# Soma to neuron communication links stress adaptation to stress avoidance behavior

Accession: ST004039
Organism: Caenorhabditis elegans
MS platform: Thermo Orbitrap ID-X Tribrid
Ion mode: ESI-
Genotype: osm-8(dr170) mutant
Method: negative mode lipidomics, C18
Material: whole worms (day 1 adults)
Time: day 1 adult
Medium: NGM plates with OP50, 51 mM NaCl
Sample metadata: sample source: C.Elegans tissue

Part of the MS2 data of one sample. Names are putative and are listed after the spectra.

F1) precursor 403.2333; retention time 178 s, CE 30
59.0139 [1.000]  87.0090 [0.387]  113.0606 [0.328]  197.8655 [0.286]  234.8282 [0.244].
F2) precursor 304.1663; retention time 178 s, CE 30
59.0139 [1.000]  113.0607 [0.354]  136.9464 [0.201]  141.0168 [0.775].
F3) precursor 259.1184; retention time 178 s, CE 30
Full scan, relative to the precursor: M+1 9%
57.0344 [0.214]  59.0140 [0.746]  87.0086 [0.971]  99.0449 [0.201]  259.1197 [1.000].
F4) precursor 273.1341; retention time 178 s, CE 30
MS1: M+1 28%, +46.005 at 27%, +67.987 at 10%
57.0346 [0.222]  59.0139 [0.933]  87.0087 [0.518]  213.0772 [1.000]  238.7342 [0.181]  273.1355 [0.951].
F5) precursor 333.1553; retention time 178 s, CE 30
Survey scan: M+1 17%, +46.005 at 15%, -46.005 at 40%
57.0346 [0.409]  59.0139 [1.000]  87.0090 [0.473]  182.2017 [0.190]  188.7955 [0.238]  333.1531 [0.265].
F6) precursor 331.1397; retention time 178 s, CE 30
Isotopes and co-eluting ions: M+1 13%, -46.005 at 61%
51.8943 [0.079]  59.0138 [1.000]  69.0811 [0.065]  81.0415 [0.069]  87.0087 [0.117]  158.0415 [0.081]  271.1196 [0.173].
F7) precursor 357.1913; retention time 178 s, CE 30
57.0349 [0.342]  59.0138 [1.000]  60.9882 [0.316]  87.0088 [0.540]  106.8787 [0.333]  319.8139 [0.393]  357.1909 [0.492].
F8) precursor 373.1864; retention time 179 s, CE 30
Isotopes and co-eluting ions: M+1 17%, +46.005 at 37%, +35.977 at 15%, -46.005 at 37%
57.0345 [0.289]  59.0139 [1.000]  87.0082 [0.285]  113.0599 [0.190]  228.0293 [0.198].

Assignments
F1 (403.2333): Composition C20H35O8-; not identified further.
F2 (304.1663): Composition C16H22N3O3-; not identified further. This ion alone may not settle the call.
F3 (259.1184): Composition C12H19O6-; not identified further.
F4 (273.1341): Composition C13H21O6-; not identified further.
F5 (333.1553): Fragments: 87.0090 C3H3O3-, 59.0139 C2H3O2-, 57.0346 C3H5O-. Composition C15H25O8-; not identified further.
F6 (331.1397): Composition C15H23O8-; not identified further.
F7 (357.1913): Composition C18H29O7-; not identified further.
F8 (373.1864): Composition C18H29O8-; not identified further.
